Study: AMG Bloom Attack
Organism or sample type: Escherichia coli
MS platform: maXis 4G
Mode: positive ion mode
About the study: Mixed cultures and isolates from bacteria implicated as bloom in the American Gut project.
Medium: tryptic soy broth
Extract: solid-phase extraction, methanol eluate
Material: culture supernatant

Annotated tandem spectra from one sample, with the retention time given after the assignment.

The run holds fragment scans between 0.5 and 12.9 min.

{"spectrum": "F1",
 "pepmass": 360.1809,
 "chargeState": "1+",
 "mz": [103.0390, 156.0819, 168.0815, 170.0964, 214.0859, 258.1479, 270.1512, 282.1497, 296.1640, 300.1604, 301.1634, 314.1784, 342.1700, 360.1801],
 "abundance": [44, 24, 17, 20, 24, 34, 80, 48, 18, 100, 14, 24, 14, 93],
 "ann": ["C4H7O3+", "C11H10N+", "C12H10N+", "C12H12N+", "C13H12NO2+", "C16H20NO2+", "C17H20NO2+ (C3H6O3 lost)", "C18H20NO2+ (C2H6O3 lost)", "C19H22NO2+ (CH2O2 + H2O lost)", "C18H22NO3+ (C2H4O2 lost)", "", "C19H24NO3+ (CH2O2 lost)", "C20H24NO4+ (H2O lost)", ""]}
-> Likely formula C20H25NO5 ([M+H]+, ion C20H26NO5+). Confidence 0.78. Eluted at 3.2 min.

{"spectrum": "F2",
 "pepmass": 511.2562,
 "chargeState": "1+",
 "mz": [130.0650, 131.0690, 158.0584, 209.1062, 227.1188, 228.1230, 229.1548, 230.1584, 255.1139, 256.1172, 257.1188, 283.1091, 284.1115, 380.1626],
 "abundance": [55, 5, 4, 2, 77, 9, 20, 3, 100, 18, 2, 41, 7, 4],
 "ann": ["C9H8N+", "", "", "", "C14H15N2O+", "", "C11H21N2O3+", "", "C15H15N2O2+", "", "", "C16H15N2O3+", "", ""]}
-> Likely formula C27H34N4O6 ([M+H]+, ion C27H35N4O6+). Confidence 0.96. Eluted at 3.0 min.

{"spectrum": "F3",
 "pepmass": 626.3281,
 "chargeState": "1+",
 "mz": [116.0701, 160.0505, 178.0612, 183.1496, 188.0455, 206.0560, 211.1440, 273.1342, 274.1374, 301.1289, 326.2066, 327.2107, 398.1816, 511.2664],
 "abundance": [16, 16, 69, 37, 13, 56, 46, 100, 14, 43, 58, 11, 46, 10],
 "ann": ["C5H10NO2+", "C8H6N3O+", "C8H8N3O2+", "C10H19N2O+", "C9H6N3O2+", "C9H8N3O3+", "C11H19N2O2+", "", "", "", "", "", "", ""]}
-> Likely formula C31H43N7O7 ([M+H]+, ion C31H44N7O7+). Confidence 0.96. Eluted at 3.1 min.

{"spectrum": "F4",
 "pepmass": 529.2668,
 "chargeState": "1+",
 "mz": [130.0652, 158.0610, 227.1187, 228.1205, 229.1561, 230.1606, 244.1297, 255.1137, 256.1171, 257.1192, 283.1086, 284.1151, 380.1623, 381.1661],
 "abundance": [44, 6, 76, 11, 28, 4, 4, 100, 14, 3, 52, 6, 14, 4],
 "ann": ["C9H8N+", "C10H8NO+", "C14H15N2O+", "", "C11H21N2O3+", "", "", "C15H15N2O2+", "", "", "C16H15N2O3+", "C13H18NO6+", "", ""]}
-> Composition C27H37N4O7+; not identified further. This ion alone may not settle the call. Confidence 0.95. Eluted at 3.0 min.

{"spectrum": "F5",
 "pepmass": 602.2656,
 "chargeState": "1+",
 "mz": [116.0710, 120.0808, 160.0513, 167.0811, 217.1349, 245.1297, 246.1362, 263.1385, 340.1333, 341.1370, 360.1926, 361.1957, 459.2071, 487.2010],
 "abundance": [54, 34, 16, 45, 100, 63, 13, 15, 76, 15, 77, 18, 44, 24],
 "ann": ["C5H10NO2+", "C8H10N+", "C8H6N3O+", "C8H11N2O2+", "C13H17N2O+", "C14H17N2O2+", "", "C14H19N2O3+", "", "", "", "", "", ""]}
-> Likely formula C29H39N5O7S ([M+H]+, ion C29H40N5O7S+). Confidence 0.99. Eluted at 2.8 min.
Structure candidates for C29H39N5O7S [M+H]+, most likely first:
CSCCC(NC(=O)C1CCC(=O)N1)C(=O)N1CCCC1C(=O)NC(Cc1ccccc1)C(=O)N1CCCC1C(=O)O (in silico) 0.21
other 0.79

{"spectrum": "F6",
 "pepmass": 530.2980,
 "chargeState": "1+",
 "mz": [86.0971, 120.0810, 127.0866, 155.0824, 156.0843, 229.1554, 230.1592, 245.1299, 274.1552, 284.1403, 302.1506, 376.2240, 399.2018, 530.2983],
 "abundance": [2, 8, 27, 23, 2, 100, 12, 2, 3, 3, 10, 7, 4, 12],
 "ann": ["", "C8H10N+", "C6H11N2O+", "C7H11N2O2+", "", "C11H21N2O3+", "", "", "", "", "C16H20N3O3+", "", "", "C27H40N5O6+ precursor"]}
-> Likely formula C27H39N5O6 ([M+H]+, ion C27H40N5O6+). Confidence 0.99. Eluted at 2.7 min.
Structure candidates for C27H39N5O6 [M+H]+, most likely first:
CCC(C)C(NC(=O)C1CCCN1C(=O)C(Cc1ccccc1)NC(=O)C1CCCN1C(=O)CN)C(=O)O 0.49
CC(C)CC(NC(=O)C1CCCN1C(=O)C(Cc1ccccc1)NC(=O)C1CCCN1C(=O)CN)C(=O)O 0.21
other 0.30

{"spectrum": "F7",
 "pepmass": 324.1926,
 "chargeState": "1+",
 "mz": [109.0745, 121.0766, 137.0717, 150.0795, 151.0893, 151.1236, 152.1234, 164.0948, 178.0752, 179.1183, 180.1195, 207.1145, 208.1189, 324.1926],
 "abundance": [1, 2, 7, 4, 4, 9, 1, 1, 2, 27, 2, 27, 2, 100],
 "ann": ["", "C7H9N2+", "C7H9N2O+", "", "", "C9H15N2+", "", "", "", "C10H15N2O+", "", "C11H15N2O2+", "", "C16H26N3O4+ precursor"]}
-> Likely formula C16H25N3O4 ([M+H]+, ion C16H26N3O4+). Confidence 0.99. Eluted at 3.0 min.

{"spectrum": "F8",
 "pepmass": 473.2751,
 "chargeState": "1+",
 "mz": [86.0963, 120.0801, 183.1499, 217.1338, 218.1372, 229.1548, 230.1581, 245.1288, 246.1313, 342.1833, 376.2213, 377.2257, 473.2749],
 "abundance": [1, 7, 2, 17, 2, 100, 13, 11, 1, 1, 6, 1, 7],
 "ann": ["", "C8H10N+", "", "C13H17N2O+", "", "C11H21N2O3+", "", "C14H17N2O2+", "", "", "C20H30N3O4+ (C5H7NO lost)", "", "C25H37N4O5+ precursor"]}
-> Likely formula C25H36N4O5 ([M+H]+, ion C25H37N4O5+). Confidence 1.00. Eluted at 2.6 min.
Structure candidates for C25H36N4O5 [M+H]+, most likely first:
CCC(C)C(NC(=O)C1CCCN1C(=O)C(Cc1ccccc1)NC(=O)C1CCCN1)C(=O)O (in silico) 0.19
CC(C)CC(NC(=O)C1CCCN1C(=O)C(Cc1ccccc1)NC(=O)C1CCCN1)C(=O)O (in silico) 0.03
other 0.78

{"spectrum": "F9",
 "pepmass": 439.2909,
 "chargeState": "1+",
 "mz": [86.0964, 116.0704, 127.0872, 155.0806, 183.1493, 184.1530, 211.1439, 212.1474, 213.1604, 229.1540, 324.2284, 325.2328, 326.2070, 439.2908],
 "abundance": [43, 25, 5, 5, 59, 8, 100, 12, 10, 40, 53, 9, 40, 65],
 "ann": ["C5H12N+", "C5H10NO2+", "C6H11N2O+", "C7H11N2O2+", "C10H19N2O+", "", "C11H19N2O2+", "", "C11H21N2O2+", "C11H21N2O3+", "C17H30N3O3+", "", "C16H28N3O4+", "C22H39N4O5+ precursor"]}
-> Likely formula C22H38N4O5 ([M+H]+, ion C22H39N4O5+). Confidence 0.97. Eluted at 2.6 min.
Structure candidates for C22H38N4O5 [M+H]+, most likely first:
CC(C)CC(N)C(=O)N1CCCC1C(=O)NC(CC(C)C)C(=O)N1CCCC1C(=O)O (in silico) 0.07
CCC(C)C(N)C(=O)N1CCCC1C(=O)NC(CC(C)C)C(=O)N1CCCC1C(=O)O (in silico) 0.04
CCC(C)C(NC(=O)C1CCCN1C(=O)C(N)CC(C)C)C(=O)N1CCCC1C(=O)O (in silico) 0.03
other 0.86

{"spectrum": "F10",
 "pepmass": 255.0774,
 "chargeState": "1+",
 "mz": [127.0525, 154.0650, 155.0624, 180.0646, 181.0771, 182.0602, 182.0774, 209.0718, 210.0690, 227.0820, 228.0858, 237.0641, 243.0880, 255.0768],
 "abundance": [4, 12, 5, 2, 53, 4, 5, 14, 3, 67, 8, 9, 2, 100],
 "ann": ["", "C11H8N+", "", "", "C12H9N2+ (C2H2O3 lost)", "C12H8NO+ (C2H3NO2 lost)", "", "C13H9N2O+ (CH2O2 lost)", "", "C13H11N2O2+ (CO lost)", "", "C14H9N2O2+ (H2O lost)", "", "C14H11N2O3+ precursor"]}
-> Composition C14H11N2O3+; not identified further. Confidence 1.00. Eluted at 3.2 min.

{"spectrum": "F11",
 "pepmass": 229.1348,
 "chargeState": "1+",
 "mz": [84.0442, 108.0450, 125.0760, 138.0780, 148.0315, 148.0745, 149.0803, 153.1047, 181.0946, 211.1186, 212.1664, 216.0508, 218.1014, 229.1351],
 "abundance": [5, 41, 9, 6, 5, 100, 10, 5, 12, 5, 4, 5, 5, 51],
 "ann": ["C4H6NO+", "C6H6NO+", "", "", "", "C9H10NO+ (C5H7N lost)", "", "", "", "", "", "", "", "C14H17N2O+ precursor"]}
-> Likely formula C14H16N2O ([M+H]+, ion C14H17N2O+). Confidence 0.94. Eluted at 3.1 min.
